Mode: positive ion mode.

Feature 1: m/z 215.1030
215.103, 38 = precursor; 197.092, 86 = C9H13N2O3+; 183.077, 45 = C8H11N2O3+; 179.082, 6 = C9H11N2O2+; 169.098, 6 = C8H13N2O2+; 167.082, 12 = C8H11N2O2+; 165.066, 25 = C8H9N2O2+; 155.082, 13 = C7H11N2O2+; 153.066, 10 = C7H9N2O2+; 141.066, 10 = C6H9N2O2+; 139.087, 7 = C7H11N2O+; 139.050, 95 = C6H7N2O2+; 137.071, 31 = C7H9N2O+; 135.055, 8 = C7H7N2O+; 125.071, 12 = C6H9N2O+; 123.055, 16 = C6H7N2O+; 121.076, 10 = C7H9N2+; 111.055, 86 = C5H7N2O+; 109.076, 23 = C6H9N2+; 107.060, 7 = C6H7N2+; 97.040, 6 = C4H5N2O+; 95.060, 100 = C5H7N2+; 94.053, 10; 87.044, 11 = C4H7O2+; 84.044, 7 = C4H6NO+; 83.060, 37 = C4H7N2+; 82.065, 9 = C5H8N+; 82.053, 11; 81.045, 27 = C4H5N2+; 75.044, 7 = C3H7O2+; 70.065, 6 = C4H8N+; 68.050, 15 = C4H6N+; 66.034, 12 = C4H4N+; 59.049, 12 = C3H7O+; 57.034, 11 = C3H5O+; 56.050, 11 = C3H6N+
-> C9H15N2O4+; most likely C9H14N2O4 as [M+H]+. No structure assigned. RT 0.9 min.

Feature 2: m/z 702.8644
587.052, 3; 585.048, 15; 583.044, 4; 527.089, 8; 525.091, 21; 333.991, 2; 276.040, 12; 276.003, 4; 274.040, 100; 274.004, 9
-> Unknown. RT 0.8 min.

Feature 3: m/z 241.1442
223.171, 11; 171.102, 13 = C9H15O3+; 167.107, 9 = C10H15O2+; 143.034, 12 = C6H7O4+; 141.091, 12 = C8H13O2+; 135.117, 9 = C10H15+; 135.081, 11 = C9H11O+; 133.102, 9 = C10H13+; 127.076, 11 = C7H11O2+; 125.024, 12 = C6H5O3+; 123.081, 10 = C8H11O+; 121.101, 16 = C9H13+; 121.065, 11 = C8H9O+; 119.086, 11 = C9H11+; 111.081, 9 = C7H11O+; 109.101, 37 = C8H13+; 109.065, 17 = C7H9O+; 107.086, 48 = C8H11+; 105.070, 13 = C8H9+; 99.044, 11 = C5H7O2+; 97.065, 13 = C6H9O+; 97.028, 12 = C5H5O2+; 95.085, 95 = C7H11+; 95.049, 11 = C6H7O+; 93.070, 65 = C7H9+; 91.054, 30 = C7H7+; 83.085, 18 = C6H11+; 83.049, 15 = C5H7O+; 81.070, 100 = C6H9+; 79.054, 44 = C6H7+; 71.049, 16 = C4H7O+; 69.070, 50 = C5H9+; 67.054, 87 = C5H7+; 57.070, 43 = C4H9+; 57.033, 14 = C3H5O+; 55.054, 67 = C4H7+
-> The ion is C13H21O4+. RT 0.6 min.

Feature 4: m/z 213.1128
213.113, 17 = precursor; 195.138, 6; 195.102, 9 = C11H15O3+; 143.034, 41 = C6H7O4+; 133.101, 9 = C10H13+; 131.086, 8 = C10H11+; 129.054, 4; 125.023, 6 = C6H5O3+; 123.080, 4; 121.101, 9 = C9H13+; 109.101, 11 = C8H13+; 109.065, 5 = C7H9O+; 107.086, 18 = C8H11+; 105.070, 10 = C8H9+; 99.044, 15 = C5H7O2+; 97.101, 5 = C7H13+; 97.065, 100 = C6H9O+; 97.028, 18 = C5H5O2+; 95.085, 29 = C7H11+; 95.049, 9 = C6H7O+; 93.070, 30 = C7H9+; 91.054, 14 = C7H7+; 83.049, 9 = C5H7O+; 81.070, 42 = C6H9+; 81.033, 6 = C5H5O+; 79.054, 29 = C6H7+; 72.081, 6; 71.049, 14 = C4H7O+; 69.070, 69 = C5H9+; 69.033, 8 = C4H5O+; 67.054, 32 = C5H7+; 57.070, 10 = C4H9+; 57.033, 4; 55.054, 38 = C4H7+; 55.018, 35 = C3H3O+; 53.039, 9 = C4H5+
-> The ion is C11H17O4+. RT 0.7 min.

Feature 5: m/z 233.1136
201.039, 14; 183.078, 14; 156.103, 48; 156.067, 13; 155.083, 18; 153.067, 9; 144.067, 48; 142.087, 9; 141.022, 12; 140.019, 10; 138.056, 60; 137.072, 21 = C7H9N2O+; 130.066, 11; 128.071, 43 = C6H10NO2+; 126.056, 28 = C6H8NO2+; 125.072, 10 = C6H9N2O+; 125.044, 17 = C3H9O5+; 124.040, 10 = C6H6NO2+; 112.040, 9 = C5H6NO2+; 111.056, 14 = C5H7N2O+; 110.061, 25 = C6H8NO+; 100.076, 13 = C5H10NO+; 98.061, 28 = C5H8NO+; 96.045, 10 = C5H6NO+; 95.061, 10 = C5H7N2+; 86.097, 18 = C5H12N+; 86.060, 16 = C4H8NO+; 84.081, 100 = C5H10N+; 84.045, 41 = C4H6NO+; 82.066, 47 = C5H8N+; 80.050, 9 = C5H6N+; 72.045, 15 = C3H6NO+; 70.065, 19 = C4H8N+; 68.050, 19 = C4H6N+; 57.034, 11 = C3H5O+; 56.050, 22 = C3H6N+
-> The ion is C9H17N2O5+. RT 0.9 min.

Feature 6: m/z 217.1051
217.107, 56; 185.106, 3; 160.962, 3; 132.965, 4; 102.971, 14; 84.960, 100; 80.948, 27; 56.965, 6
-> No confident match or formula. RT 0.7 min.

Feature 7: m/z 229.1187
229.119, 28 = precursor; 211.108, 17 = C10H15N2O3+; 199.108, 5 = C9H15N2O3+; 197.092, 8 = C9H13N2O3+; 185.092, 4 = C8H13N2O3+; 184.085, 10 = C8H12N2O3+•; 168.998, 5; 155.082, 30 = C7H11N2O2+; 154.982, 21; 153.066, 100 = C7H9N2O2+; 151.087, 4 = C8H11N2O+; 142.982, 12; 140.058, 8; 139.050, 11 = C6H7N2O2+; 126.055, 4 = C6H8NO2+; 125.071, 22 = C6H9N2O+; 121.040, 23 = C6H5N2O+; 116.966, 5; 111.055, 31 = C5H7N2O+; 109.076, 5 = C6H9N2+; 99.055, 8 = C4H7N2O+; 97.028, 5 = C5H5O2+; 95.060, 8 = C5H7N2+; 94.052, 15 = C5H6N2+•; 85.065, 4; 84.044, 4 = C4H6NO+; 83.060, 28 = C4H7N2+; 82.065, 7 = C5H8N+; 81.045, 61 = C4H5N2+; 75.044, 8 = C3H7O2+; 70.065, 11 = C4H8N+; 69.033, 7 = C4H5O+; 68.049, 6 = C4H6N+; 59.049, 7 = C3H7O+; 57.033, 5 = C3H5O+; 56.049, 5 = C3H6N+
-> C10H17N2O4+; most likely C10H16N2O4 as [M+H]+. No structure assigned. RT 0.9 min.

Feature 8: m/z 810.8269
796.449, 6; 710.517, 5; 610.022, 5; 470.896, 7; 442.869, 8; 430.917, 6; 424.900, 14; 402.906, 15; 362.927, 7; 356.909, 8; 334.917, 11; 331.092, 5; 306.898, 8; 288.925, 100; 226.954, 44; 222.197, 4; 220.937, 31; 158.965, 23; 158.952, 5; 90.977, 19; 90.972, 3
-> No annotation. RT 0.7 min.

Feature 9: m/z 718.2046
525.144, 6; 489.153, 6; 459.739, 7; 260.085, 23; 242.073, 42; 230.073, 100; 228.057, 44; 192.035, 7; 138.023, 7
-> Unassigned. RT 0.9 min.

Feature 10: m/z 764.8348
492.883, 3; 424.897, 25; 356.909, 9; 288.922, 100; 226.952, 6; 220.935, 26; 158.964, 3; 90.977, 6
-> No annotation. RT 0.8 min.

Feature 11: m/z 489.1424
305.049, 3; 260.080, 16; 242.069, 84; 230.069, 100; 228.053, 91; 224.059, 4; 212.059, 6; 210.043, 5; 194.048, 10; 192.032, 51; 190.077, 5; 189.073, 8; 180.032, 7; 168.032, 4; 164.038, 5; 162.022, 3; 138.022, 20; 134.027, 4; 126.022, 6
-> Unassigned. RT 0.9 min.

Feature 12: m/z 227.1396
227.138, 10 = precursor; 209.154, 15; 171.102, 15 = C9H15O3+; 157.087, 8 = C8H13O3+; 143.034, 11; 141.091, 13 = C8H13O2+; 135.117, 9 = C10H15+; 121.101, 15 = C9H13+; 119.086, 8 = C9H11+; 114.055, 21 = C5H8NO2+; 111.080, 27 = C7H11O+; 109.101, 31 = C8H13+; 109.065, 7 = C7H9O+; 107.085, 38 = C8H11+; 105.070, 16 = C8H9+; 99.044, 10 = C5H7O2+; 97.065, 12 = C6H9O+; 95.085, 93 = C7H11+; 95.049, 10 = C6H7O+; 93.070, 43 = C7H9+; 91.054, 13 = C7H7+; 86.096, 100 = C5H12N+; 86.060, 60 = C4H8NO+; 83.085, 15 = C6H11+; 83.049, 21 = C5H7O+; 81.070, 84 = C6H9+; 79.054, 39 = C6H7+; 71.049, 13 = C4H7O+; 70.065, 11 = C4H8N+; 69.070, 61 = C5H9+; 68.049, 43 = C4H6N+; 67.054, 92 = C5H7+; 57.070, 24 = C4H9+; 57.033, 8 = C3H5O+; 55.054, 83 = C4H7+; 55.018, 10 = C3H3O+
-> C11H19N2O3+; most likely C11H18N2O3 as [M+H]+. No structure assigned. RT 0.6 min.
Ranked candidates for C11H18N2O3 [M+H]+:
CC(C)CC1NC(=O)C2C(O)CCN2C1=O (0.14)
not listed (0.86)

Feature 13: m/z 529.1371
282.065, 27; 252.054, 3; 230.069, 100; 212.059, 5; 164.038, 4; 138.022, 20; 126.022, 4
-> Not annotated. RT 0.9 min.

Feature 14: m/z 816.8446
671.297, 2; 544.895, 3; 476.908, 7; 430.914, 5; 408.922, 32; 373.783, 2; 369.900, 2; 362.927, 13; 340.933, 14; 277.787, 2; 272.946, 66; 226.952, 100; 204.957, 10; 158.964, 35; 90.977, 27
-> No annotation. RT 0.8 min.

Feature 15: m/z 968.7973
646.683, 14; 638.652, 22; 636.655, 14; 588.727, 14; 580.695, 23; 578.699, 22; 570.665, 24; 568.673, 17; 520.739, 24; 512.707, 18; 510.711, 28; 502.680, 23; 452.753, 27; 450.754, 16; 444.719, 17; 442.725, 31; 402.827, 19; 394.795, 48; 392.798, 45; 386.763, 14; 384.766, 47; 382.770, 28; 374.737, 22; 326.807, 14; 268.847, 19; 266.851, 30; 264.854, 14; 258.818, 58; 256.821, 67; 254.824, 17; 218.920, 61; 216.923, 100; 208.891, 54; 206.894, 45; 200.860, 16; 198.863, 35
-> Unknown. RT 0.8 min.

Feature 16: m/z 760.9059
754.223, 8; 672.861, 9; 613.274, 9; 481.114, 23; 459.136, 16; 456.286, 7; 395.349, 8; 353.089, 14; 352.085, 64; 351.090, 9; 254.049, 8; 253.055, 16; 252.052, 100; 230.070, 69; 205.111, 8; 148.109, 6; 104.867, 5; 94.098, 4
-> Unknown. RT 0.8 min.

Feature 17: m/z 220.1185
220.119, 3 = precursor; 160.098, 17; 156.103, 7; 156.086, 3; 144.103, 5 = C7H14NO2+; 142.087, 6 = C7H12NO2+; 132.103, 10 = C6H14NO2+; 130.087, 15 = C6H12NO2+; 124.077, 7 = C7H10NO+; 116.071, 4; 114.092, 16 = C6H12NO+; 112.076, 9 = C6H10NO+; 102.092, 12 = C5H12NO+; 100.040, 4; 96.081, 6 = C6H10N+; 94.066, 5 = C6H8N+; 90.055, 21 = C3H8NO2+; 88.040, 4; 87.045, 4; 85.065, 100 = C5H9O+; 84.081, 12 = C5H10N+; 84.045, 6 = C4H6NO+; 82.066, 4 = C5H8N+; 82.029, 5 = C4H4NO+; 74.060, 13 = C3H8NO+; 72.045, 17 = C3H6NO+; 70.065, 8 = C4H8N+; 70.029, 5 = C3H4NO+; 67.055, 36 = C5H7+; 60.045, 14 = C2H6NO+; 58.065, 5 = C3H8N+; 57.070, 28 = C4H9+; 57.034, 5 = C3H5O+; 56.050, 8 = C3H6N+; 55.935, 6; 55.055, 4
-> C9H18NO5+; most likely C9H17NO5 as [M+H]+. No structure assigned. RT 0.9 min.
Ranked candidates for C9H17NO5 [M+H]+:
pantothenic acid, CC(C)(CO)C(O)C(=O)NCCC(=O)O (0.44)
not listed (0.56)

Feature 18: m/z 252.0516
252.051, 43 = precursor; 234.041, 2; 216.030, 5; 186.020, 7; 160.004, 36 = C3H7NNaO3S+; 148.097, 2; 148.004, 100 = C2H7NNaO3S+; 144.063, 8 = C4H11NNaO3+; 130.977, 2; 127.037, 4; 90.055, 4 = C3H8NO2+
-> The ion is C6H15NNaO6S+. RT 0.8 min.

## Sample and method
Sample origin: Streptomyces coelicolor
Instrument: Orbitrap ID-X
Method: Orbitrap ID-X LC-MS/MS
Extract: butanol
Study: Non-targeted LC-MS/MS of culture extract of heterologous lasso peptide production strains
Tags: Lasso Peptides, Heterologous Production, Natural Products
